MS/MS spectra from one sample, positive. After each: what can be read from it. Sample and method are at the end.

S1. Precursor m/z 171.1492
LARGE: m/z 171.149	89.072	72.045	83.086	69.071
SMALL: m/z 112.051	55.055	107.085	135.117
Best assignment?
C9H19N2O+; most likely C9H18N2O as [M+H]+. No structure assigned. (p = 0.91). RT = 1971 s.
Ranked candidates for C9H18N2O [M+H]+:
3-Cyclohexyl-1,1-dimethylurea, CN(C)C(=O)NC1CCCCC1 (0.49)
something else (0.51)
Assigned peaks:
55.055 C4H7+
69.071 C5H9+
72.045 C3H6NO+ loss of C6H13N
83.086 C6H11+ loss of C3H8N2O
89.072 C3H9N2O+ loss of C6H10
107.085 C8H11+ loss of CH8N2O
171.149 C9H19N2O+ precursor

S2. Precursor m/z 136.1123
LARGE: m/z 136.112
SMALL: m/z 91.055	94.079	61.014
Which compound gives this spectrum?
Composition C9H14N+; not identified further. (p = 0.95). RT = 1810 s.
Assigned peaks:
91.055 C7H7+ loss of C2H7N
136.112 C9H14N+ precursor

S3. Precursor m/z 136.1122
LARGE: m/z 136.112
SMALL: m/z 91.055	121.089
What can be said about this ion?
Composition C9H14N+; not identified further. (p = 1.00). RT = 1831 s.
Assigned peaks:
91.055 C7H7+ loss of C2H7N
121.089 C8H11N+•
136.112 C9H14N+ precursor

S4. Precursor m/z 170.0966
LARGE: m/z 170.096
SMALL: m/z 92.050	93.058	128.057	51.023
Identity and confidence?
Composition C12H12N+; not identified further. Likely class: Benzene and substituted derivatives. (p = 1.00). RT = 1860 s.
Assigned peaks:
51.023 C4H3+
92.050 C6H6N+ loss of C6H6
93.058 C6H7N+•
170.096 C12H12N+ precursor

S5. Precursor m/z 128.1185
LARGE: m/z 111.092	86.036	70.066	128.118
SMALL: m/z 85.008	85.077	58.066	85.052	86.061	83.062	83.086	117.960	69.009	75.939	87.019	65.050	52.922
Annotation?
Composition C6H14N3+; not identified further. (p = 0.99). RT = 1883 s.
Ranked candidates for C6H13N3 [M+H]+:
3-(3-aminopropylamino)propanenitrile, N#CCCNCCCN (0.12)
(2-methyl-1,4,5,6-tetrahydropyrimidin-6-yl)methanamine, CC1=NCCC(CN)N1 (0.04)
something else (0.84)
Assigned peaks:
58.066 C3H8N+ loss of C3H6N2
70.066 C4H8N+ loss of C2H6N2
83.062 C4H7N2+ loss of C2H7N
85.077 C4H9N2+ loss of C2H5N
111.092 C6H11N2+ loss of NH3
128.118 C6H14N3+ precursor

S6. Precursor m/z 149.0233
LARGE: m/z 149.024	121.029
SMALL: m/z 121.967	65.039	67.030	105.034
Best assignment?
Composition C8H5O3+; not identified further. (p = 1.00). RT = 1839 s.
Assigned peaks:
65.039 C5H5+ loss of C3O3
105.034 C7H5O+ loss of CO2
121.029 C7H5O2+ loss of CO
149.024 C8H5O3+ precursor

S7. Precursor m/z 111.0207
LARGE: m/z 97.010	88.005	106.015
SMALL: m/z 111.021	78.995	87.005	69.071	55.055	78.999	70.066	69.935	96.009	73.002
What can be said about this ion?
Not annotated. RT = 1823 s

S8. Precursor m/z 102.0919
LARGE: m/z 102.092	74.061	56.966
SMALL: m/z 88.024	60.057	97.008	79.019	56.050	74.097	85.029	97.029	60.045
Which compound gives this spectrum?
Composition C5H12NO+; not identified further. (p = 0.92). RT = 1879 s.
Assigned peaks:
56.050 C3H6N+ loss of C2H6O
60.045 C2H6NO+ loss of C3H6
74.061 C3H8NO+ loss of C2H4
74.097 C4H12N+ loss of CO
102.092 C5H12NO+ precursor

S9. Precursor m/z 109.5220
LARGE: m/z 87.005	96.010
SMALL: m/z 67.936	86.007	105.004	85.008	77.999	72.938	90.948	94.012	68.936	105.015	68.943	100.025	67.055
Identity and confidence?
No confident match or formula. RT = 2014 s

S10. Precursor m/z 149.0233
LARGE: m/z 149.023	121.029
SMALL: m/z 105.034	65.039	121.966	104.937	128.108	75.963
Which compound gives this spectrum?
Composition C8H5O3+; not identified further. (p = 1.00). RT = 1941 s.
Assigned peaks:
65.039 C5H5+ loss of C3O3
105.034 C7H5O+ loss of CO2
121.029 C7H5O2+ loss of CO
149.023 C8H5O3+ precursor

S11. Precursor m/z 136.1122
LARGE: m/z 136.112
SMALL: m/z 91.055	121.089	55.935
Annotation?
Composition C9H14N+; not identified further. (p = 1.00). RT = 1957 s.
Assigned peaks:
91.055 C7H7+ loss of C2H7N
121.089 C8H11N+•
136.112 C9H14N+ precursor

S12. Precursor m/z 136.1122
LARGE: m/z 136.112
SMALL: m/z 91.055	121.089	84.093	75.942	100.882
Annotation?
Composition C9H14N+; not identified further. (p = 0.96). RT = 1931 s.
Assigned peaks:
91.055 C7H7+ loss of C2H7N
121.089 C8H11N+•
136.112 C9H14N+ precursor

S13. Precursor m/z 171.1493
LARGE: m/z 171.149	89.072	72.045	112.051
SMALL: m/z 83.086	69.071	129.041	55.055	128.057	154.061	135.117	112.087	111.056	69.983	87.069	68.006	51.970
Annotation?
C9H19N2O+; most likely C9H18N2O as [M+H]+. No structure assigned. (p = 0.94). RT = 1948 s.
Ranked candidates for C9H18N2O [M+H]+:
3-Cyclohexyl-1,1-dimethylurea, CN(C)C(=O)NC1CCCCC1 (0.25)
something else (0.75)
Assigned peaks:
55.055 C4H7+
69.071 C5H9+
72.045 C3H6NO+ loss of C6H13N
83.086 C6H11+ loss of C3H8N2O
89.072 C3H9N2O+ loss of C6H10
171.149 C9H19N2O+ precursor

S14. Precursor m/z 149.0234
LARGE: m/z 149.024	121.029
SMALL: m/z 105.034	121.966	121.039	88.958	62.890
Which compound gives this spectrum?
Composition C8H5O3+; not identified further. (p = 0.99). RT = 1884 s.
Assigned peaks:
105.034 C7H5O+ loss of CO2
121.029 C7H5O2+ loss of CO
149.024 C8H5O3+ precursor

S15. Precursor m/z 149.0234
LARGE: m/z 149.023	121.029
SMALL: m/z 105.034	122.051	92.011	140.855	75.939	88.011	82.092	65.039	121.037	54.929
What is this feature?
Composition C8H5O3+; not identified further. (p = 1.00). RT = 1862 s.
Assigned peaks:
65.039 C5H5+ loss of C3O3
105.034 C7H5O+ loss of CO2
121.029 C7H5O2+ loss of CO
149.023 C8H5O3+ precursor

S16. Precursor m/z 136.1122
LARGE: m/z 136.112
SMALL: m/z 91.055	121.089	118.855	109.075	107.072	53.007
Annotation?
Composition C9H14N+; not identified further. (p = 1.00). RT = 1862 s.
Assigned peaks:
91.055 C7H7+ loss of C2H7N
121.089 C8H11N+•
136.112 C9H14N+ precursor

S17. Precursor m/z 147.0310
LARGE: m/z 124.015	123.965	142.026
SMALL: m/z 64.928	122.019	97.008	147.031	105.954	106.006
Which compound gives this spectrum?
No confident match or formula. RT = 1995 s

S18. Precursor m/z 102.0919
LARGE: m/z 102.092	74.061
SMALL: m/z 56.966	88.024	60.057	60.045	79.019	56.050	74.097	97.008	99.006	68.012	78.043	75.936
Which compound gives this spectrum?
Composition C5H12NO+; not identified further. (p = 0.92). RT = 1867 s.
Assigned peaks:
56.050 C3H6N+ loss of C2H6O
60.045 C2H6NO+ loss of C3H6
74.061 C3H8NO+ loss of C2H4
74.097 C4H12N+ loss of CO
102.092 C5H12NO+ precursor

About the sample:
MS platform: Q Exactive
This injection: run type: pooled QC; method: iterative inclusion list acquisition
Dataset: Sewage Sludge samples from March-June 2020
